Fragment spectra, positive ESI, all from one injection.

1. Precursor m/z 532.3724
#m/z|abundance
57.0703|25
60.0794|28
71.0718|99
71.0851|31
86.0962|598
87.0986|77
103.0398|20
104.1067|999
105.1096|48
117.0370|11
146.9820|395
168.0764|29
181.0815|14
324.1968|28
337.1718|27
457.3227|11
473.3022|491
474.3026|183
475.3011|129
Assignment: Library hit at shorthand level: LPC O-18:0 | C26H56NO6P | [M+Na]+. Belongs to ether lysophosphatidylcholine. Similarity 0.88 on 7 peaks. tR 4.7 min.
Fragment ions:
86.0962 C5H12N+
104.1067 C5H14NO+
146.9820 C2H5NaO4P+
473.3022 C23H47NaO6P+ loss of C3H9N

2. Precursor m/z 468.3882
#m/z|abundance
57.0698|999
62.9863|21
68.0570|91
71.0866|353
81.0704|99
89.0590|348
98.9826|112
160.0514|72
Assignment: C24H54NO7+; most likely C24H50O7 as [M+NH4]+. No structure assigned. Class: Organooxygen compounds. Estimated probability 0.90. tR 4.7 min.
Ranked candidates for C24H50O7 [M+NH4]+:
Hexaethylene glycol monododecyl ether, CCCCCCCCCCCCOCCOCCOCCOCCOCCOCCO, p=54%
none of these, p=46%
Fragment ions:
57.0698 C4H9+
81.0704 C6H9+

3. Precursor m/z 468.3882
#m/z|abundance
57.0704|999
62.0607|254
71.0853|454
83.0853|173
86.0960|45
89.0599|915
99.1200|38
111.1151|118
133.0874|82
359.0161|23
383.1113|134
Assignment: Ion formula C24H54NO7+; adduct and structure open. Class: Organooxygen compounds. Estimated probability 0.93. tR 4.7 min.
Fragment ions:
57.0704 C4H9+
71.0853 C5H11+
83.0853 C6H11+

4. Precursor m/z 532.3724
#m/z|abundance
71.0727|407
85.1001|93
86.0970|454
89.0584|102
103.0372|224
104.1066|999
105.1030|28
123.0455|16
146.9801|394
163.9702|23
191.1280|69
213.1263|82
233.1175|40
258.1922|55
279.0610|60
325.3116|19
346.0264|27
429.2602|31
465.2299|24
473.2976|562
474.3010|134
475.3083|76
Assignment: [M+Na]+ of C26H56NO6P. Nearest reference: LPC O-18:0; the fit is partial. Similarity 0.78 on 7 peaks. tR 4.7 min.
Fragment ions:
86.0970 C5H12N+
104.1066 C5H14NO+
473.2976 C23H47NaO6P+ loss of C3H9N

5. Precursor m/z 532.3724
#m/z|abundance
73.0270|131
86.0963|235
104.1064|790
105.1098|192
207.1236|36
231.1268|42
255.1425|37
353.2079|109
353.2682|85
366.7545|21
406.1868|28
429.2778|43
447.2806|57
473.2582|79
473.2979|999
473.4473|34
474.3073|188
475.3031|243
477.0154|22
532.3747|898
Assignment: [M+Na]+ of C26H56NO6P. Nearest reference: LPC O-18:0; the fit is partial. The spectrum gives chain length, not branching or attachment site. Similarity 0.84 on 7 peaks. tR 4.8 min.
Fragment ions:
86.0963 C5H12N+
104.1064 C5H14NO+
473.2979 C23H47NaO6P+ loss of C3H9N
532.3747 C26H56NNaO6P+ precursor

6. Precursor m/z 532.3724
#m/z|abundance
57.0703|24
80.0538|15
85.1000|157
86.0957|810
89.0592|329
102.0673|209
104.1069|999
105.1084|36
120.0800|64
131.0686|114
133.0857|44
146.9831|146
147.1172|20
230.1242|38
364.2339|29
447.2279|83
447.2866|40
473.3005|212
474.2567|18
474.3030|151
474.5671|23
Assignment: Level 3: C26H56NO6P | [M+Na]+ | LPC O-18:0 or isomer. Branching and the place of the chain on the backbone are not determined. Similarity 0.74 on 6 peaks. tR 4.8 min.
Fragment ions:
86.0957 C5H12N+
104.1069 C5H14NO+
146.9831 C4H4O4P+
473.3005 C23H47NaO6P+ loss of C3H9N

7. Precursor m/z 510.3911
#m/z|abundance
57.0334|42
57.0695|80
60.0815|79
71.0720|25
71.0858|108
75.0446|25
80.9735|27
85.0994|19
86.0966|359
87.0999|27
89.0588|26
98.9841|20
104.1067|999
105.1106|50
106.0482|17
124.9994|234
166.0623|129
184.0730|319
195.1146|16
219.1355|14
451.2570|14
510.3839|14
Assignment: [M+H]+ of LPC O-18:0, C26H56NO6P; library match, given at the level the spectrum supports. The spectrum gives chain length, not branching or attachment site. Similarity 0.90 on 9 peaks. tR 4.8 min.
Fragment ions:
57.0695 C4H9+
60.0815 C3H10N+
71.0858 C5H11+
75.0446 C3H7O2+
86.0966 C5H12N+
104.1067 C5H14NO+
124.9994 C2H6O4P+
184.0730 C5H15NO4P+

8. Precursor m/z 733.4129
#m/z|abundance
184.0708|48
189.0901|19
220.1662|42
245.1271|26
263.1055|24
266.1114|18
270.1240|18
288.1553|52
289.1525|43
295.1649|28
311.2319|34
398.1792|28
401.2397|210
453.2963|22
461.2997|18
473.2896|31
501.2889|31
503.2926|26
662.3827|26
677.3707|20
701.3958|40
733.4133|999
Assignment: No annotation. tR 4.8 min.

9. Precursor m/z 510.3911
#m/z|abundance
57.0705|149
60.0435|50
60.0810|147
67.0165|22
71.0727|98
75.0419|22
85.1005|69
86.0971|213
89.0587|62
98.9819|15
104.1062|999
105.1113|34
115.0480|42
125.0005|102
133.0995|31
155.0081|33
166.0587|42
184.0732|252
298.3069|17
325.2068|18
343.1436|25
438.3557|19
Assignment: C26H56NO6P, seen as [M+H]+: LPC O-18:0. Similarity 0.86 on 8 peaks. tR 4.9 min.
Fragment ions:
57.0705 C4H9+
60.0810 C3H10N+
85.1005 C6H13+
86.0971 C5H12N+
104.1062 C5H14NO+
125.0005 C2H6O4P+
184.0732 C5H15NO4P+

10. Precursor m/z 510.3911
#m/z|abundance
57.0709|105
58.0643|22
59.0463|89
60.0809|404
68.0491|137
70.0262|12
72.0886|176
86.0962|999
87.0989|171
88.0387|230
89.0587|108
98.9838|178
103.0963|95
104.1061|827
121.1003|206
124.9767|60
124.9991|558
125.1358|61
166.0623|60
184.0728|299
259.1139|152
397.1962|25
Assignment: Ion formula probably C26H57NO6P+. Class: Glycerophospholipids. Estimated probability 0.62. tR 4.9 min.
Fragment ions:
60.0809 C3H10N+
68.0491 C4H6N+
86.0962 C5H12N+
88.0387 C3H6NO2+
98.9838 H4O4P+
104.1061 C5H14NO+
121.1003 C9H13+
124.9991 C2H6O4P+
166.0623 C5H13NO3P+
184.0728 C5H15NO4P+

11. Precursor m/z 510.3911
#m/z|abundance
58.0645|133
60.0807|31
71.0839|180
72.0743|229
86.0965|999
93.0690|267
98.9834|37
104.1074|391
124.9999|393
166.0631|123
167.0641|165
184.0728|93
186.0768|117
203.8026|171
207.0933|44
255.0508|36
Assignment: Tentative: LPC O-18:0 (C26H56NO6P, [M+H]+). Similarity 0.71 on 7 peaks. tR 5.0 min.
Fragment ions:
58.0645 C3H8N+
60.0807 C3H10N+
86.0965 C5H12N+
98.9834 H4O4P+
104.1074 C5H14NO+
124.9999 C2H6O4P+
184.0728 C5H15NO4P+

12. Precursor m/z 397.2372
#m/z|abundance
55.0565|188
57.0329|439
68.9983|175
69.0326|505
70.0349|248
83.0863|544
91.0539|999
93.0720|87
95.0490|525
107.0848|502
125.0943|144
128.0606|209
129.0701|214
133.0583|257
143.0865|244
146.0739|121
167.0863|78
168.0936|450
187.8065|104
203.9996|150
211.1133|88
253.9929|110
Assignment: Ion formula C25H33O4+; adduct and structure open. Estimated probability 0.93. tR 5.0 min.
Fragment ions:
57.0329 C3H5O+
69.0326 C4H5O+
83.0863 C6H11+
91.0539 C7H7+
95.0490 C6H7O+
107.0848 C8H11+
129.0701 C10H9+
167.0863 C13H11+
168.0936 C13H12+•

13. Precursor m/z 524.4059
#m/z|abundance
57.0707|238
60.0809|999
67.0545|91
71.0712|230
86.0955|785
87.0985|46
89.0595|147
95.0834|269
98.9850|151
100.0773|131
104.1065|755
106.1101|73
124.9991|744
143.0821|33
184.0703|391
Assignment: Ion formula C27H59NO6P+; adduct and structure open. Class: Glycerophospholipids. Estimated probability 1.00. tR 5.1 min.
Fragment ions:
57.0707 C4H9+
60.0809 C3H10N+
67.0545 C5H7+
86.0955 C5H12N+
98.9850 H4O4P+
104.1065 C5H14NO+
124.9991 C2H6O4P+

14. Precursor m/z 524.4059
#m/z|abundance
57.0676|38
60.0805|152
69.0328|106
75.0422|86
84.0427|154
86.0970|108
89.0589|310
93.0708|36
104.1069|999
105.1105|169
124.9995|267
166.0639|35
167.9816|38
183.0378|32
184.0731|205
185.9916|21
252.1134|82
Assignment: Ion formula C27H59NO6P+; adduct and structure open. Class: Glycerophospholipids. Estimated probability 1.00. tR 5.1 min.
Fragment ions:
60.0805 C3H10N+
69.0328 C4H5O+
86.0970 C5H12N+
104.1069 C5H14NO+
124.9995 C2H6O4P+
184.0731 C5H15NO4P+

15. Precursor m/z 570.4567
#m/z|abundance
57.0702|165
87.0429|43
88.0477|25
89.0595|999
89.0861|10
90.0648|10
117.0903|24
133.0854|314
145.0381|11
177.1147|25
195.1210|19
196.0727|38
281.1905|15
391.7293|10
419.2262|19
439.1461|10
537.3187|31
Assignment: C29H64NO9+; most likely C29H60O9 as [M+NH4]+. No structure assigned. Estimated probability 0.92. tR 5.1 min.
Ranked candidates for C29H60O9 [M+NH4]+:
CCCCCCCCCCCC(C)OCCOCCOCCOCCOCCOCCOCCOCCO, p=26%
CCCCCCCCCCCCCOCCOCCOCCOCCOCCOCCOCCOCCO, p=14%
CCCCCCCCCCC(CC)OCCOCCOCCOCCOCCOCCOCCOCCO (in silico), p=4%
CCCCCCC(CCCCCC)OCCOCCOCCOCCOCCOCCOCCOCCO (in silico), p=3%
none of these, p=53%
Fragment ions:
57.0702 C4H9+
89.0595 C4H9O2+
133.0854 C6H13O3+

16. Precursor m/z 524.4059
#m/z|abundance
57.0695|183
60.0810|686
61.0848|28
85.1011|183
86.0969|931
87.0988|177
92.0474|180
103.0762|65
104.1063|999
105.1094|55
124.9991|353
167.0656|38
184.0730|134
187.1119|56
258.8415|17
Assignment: Ion formula C27H59NO6P+; adduct and structure open. Class: Glycerophospholipids. Estimated probability 1.00. tR 5.1 min.
Fragment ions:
57.0695 C4H9+
60.0810 C3H10N+
85.1011 C6H13+
86.0969 C5H12N+
103.0762 C5H11O2+
104.1063 C5H14NO+
124.9991 C2H6O4P+
184.0730 C5H15NO4P+
187.1119 C13H15O+

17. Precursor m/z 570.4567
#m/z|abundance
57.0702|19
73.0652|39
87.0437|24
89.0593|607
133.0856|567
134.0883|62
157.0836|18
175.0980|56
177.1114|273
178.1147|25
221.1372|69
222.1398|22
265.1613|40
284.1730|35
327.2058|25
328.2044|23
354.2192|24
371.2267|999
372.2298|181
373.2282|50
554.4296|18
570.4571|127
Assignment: C29H64NO9+; most likely C29H60O9 as [M+NH4]+. No structure assigned. Class: Organooxygen compounds. Estimated probability 0.93. tR 5.2 min.
Ranked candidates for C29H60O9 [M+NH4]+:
CCCCCCCCCCCC(C)OCCOCCOCCOCCOCCOCCOCCOCCO, p=26%
CCCCCCCCCCCCCOCCOCCOCCOCCOCCOCCOCCOCCO, p=14%
CCCCCCCCCCC(CC)OCCOCCOCCOCCOCCOCCOCCOCCO (in silico), p=4%
CCCCCCC(CCCCCC)OCCOCCOCCOCCOCCOCCOCCOCCO (in silico), p=3%
none of these, p=53%
Fragment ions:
89.0593 C4H9O2+
133.0856 C6H13O3+
177.1114 C8H17O4+
221.1372 C10H21O5+
371.2267 C16H35O9+
570.4571 C29H64NO9+ precursor

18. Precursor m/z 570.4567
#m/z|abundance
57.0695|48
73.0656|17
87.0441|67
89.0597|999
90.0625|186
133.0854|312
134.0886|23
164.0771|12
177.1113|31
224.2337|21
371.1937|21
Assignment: C29H64NO9+; most likely C29H60O9 as [M+NH4]+. No structure assigned. Class: Organooxygen compounds. Estimated probability 0.94. tR 5.2 min.
Ranked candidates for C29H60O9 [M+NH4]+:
CCCCCCCCCCCC(C)OCCOCCOCCOCCOCCOCCOCCOCCO, p=26%
CCCCCCCCCCCCCOCCOCCOCCOCCOCCOCCOCCOCCO, p=14%
CCCCCCCCCCC(CC)OCCOCCOCCOCCOCCOCCOCCOCCO (in silico), p=4%
CCCCCCC(CCCCCC)OCCOCCOCCOCCOCCOCCOCCOCCO (in silico), p=3%
none of these, p=53%
Fragment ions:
57.0695 C4H9+
87.0441 C4H7O2+
89.0597 C4H9O2+
133.0854 C6H13O3+

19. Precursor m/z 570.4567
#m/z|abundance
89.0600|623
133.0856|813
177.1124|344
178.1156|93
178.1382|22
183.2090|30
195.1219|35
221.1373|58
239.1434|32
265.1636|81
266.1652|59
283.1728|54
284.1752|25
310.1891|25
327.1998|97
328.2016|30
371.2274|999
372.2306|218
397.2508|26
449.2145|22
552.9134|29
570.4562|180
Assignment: C29H64NO9+; most likely C29H60O9 as [M+NH4]+. No structure assigned. Class: Organooxygen compounds. Estimated probability 0.92. tR 5.3 min.
Ranked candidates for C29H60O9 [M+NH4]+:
CCCCCCCCCCCC(C)OCCOCCOCCOCCOCCOCCOCCOCCO, p=26%
CCCCCCCCCCCCCOCCOCCOCCOCCOCCOCCOCCOCCO, p=14%
CCCCCCCCCCC(CC)OCCOCCOCCOCCOCCOCCOCCOCCO (in silico), p=4%
CCCCCCC(CCCCCC)OCCOCCOCCOCCOCCOCCOCCOCCO (in silico), p=3%
none of these, p=53%
Fragment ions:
89.0600 C4H9O2+
133.0856 C6H13O3+
177.1124 C8H17O4+
221.1373 C10H21O5+
265.1636 C12H25O6+
327.1998 C14H31O8+
371.2274 C16H35O9+
570.4562 C29H64NO9+ precursor

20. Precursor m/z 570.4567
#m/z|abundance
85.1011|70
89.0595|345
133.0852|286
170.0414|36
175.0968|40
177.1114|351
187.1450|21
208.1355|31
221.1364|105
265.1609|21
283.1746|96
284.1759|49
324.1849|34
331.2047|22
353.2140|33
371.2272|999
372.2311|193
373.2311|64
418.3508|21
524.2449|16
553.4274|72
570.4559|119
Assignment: C29H64NO9+; most likely C29H60O9 as [M+NH4]+. No structure assigned. Estimated probability 0.92. tR 5.3 min.
Ranked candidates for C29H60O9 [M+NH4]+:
CCCCCCCCCCCC(C)OCCOCCOCCOCCOCCOCCOCCOCCO, p=23%
CCCCCCCCCCCCCOCCOCCOCCOCCOCCOCCOCCOCCO, p=6%
CCCCCCC(CCCCCC)OCCOCCOCCOCCOCCOCCOCCOCCO (in silico), p=3%
none of these, p=68%
Fragment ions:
85.1011 C6H13+
89.0595 C4H9O2+
133.0852 C6H13O3+
177.1114 C8H17O4+
283.1746 C12H27O7+
371.2272 C16H35O9+
570.4559 C29H64NO9+ precursor

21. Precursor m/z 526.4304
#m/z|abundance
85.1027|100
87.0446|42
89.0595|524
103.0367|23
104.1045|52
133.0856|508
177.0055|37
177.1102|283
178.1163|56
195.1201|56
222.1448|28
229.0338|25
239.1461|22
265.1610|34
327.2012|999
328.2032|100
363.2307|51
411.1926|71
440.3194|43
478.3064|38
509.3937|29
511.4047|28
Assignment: C27H60NO8+; most likely C27H56O8 as [M+NH4]+. No structure assigned. Class: Organooxygen compounds. Estimated probability 0.95. tR 5.4 min.
Ranked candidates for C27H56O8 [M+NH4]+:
CCCCCCCCCCCCCOCCOCCOCCOCCOCCOCCOCCO, p=19%
CCCCCCCCCCCC(C)OCCOCCOCCOCCOCCOCCOCCO (in silico), p=10%
none of these, p=71%
Fragment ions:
87.0446 C4H7O2+
327.2012 C14H31O8+
440.3194 C21H46NO8+ loss of C6H14

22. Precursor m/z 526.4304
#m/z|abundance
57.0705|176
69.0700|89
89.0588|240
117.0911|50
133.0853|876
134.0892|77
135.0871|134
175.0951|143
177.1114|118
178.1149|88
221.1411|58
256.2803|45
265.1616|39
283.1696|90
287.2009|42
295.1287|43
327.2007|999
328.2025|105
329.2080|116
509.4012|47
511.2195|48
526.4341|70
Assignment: C27H60NO8+; most likely C27H56O8 as [M+NH4]+. No structure assigned. Class: Organooxygen compounds. Estimated probability 0.91. tR 5.4 min.
Ranked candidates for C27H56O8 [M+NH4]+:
CCCCCCCCCCCC(C)OCCOCCOCCOCCOCCOCCOCCO (in silico), p=7%
CCCCCCCCCCCCCOCCOCCOCCOCCOCCOCCOCCO, p=7%
none of these, p=86%
Fragment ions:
57.0705 C4H9+
69.0700 C5H9+
117.0911 C6H13O2+
287.2009 C19H27O2+
327.2007 C14H31O8+
526.4341 C27H60NO8+ precursor

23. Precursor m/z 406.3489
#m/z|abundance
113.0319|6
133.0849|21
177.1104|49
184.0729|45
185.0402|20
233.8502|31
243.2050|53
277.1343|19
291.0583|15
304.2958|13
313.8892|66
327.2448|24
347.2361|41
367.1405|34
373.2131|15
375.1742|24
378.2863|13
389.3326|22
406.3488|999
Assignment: Unknown. tR 5.5 min.

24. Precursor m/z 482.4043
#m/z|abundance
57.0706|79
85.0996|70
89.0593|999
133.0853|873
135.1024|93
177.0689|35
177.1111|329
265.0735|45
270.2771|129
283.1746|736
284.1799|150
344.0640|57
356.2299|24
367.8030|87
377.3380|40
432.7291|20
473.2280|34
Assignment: C25H56NO7+; most likely C25H52O7 as [M+NH4]+. No structure assigned. Class: Organooxygen compounds. Estimated probability 0.91. tR 5.5 min.
Ranked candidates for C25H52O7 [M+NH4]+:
CCCCCCCCCCCCCOCCOCCOCCOCCOCCOCCO, p=28%
CCCCCCCCCCCC(C)OCCOCCOCCOCCOCCOCCO (in silico), p=6%
none of these, p=66%
Fragment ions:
57.0706 C4H9+
135.1024 C6H15O3+
283.1746 C12H27O7+

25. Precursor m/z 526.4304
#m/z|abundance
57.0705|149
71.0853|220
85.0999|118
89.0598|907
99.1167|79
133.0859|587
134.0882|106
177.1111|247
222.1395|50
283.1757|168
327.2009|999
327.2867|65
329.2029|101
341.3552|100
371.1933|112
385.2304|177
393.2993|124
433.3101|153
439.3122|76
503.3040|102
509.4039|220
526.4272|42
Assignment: C27H60NO8+; most likely C27H56O8 as [M+NH4]+. No structure assigned. Class: Organooxygen compounds. Estimated probability 0.92. tR 5.5 min.
Ranked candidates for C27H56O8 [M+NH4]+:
CCCCCCCCCCCCCOCCOCCOCCOCCOCCOCCOCCO, p=19%
CCCCCCCCCCCC(C)OCCOCCOCCOCCOCCOCCOCCO (in silico), p=10%
none of these, p=71%
Fragment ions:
57.0705 C4H9+
71.0853 C5H11+
99.1167 C7H15+
283.1757 C12H27O7+
327.2009 C14H31O8+
509.4039 C27H57O8+ loss of NH3
526.4272 C27H60NO8+ precursor

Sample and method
Source: Tunicata
Mass spectrometer: 6545 Q-TOF LC/MS
Preparation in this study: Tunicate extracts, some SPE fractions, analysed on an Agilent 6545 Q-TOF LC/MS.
Method: Agilent 6545 Q-TOF LC/MS
Material: tunicate
Dataset: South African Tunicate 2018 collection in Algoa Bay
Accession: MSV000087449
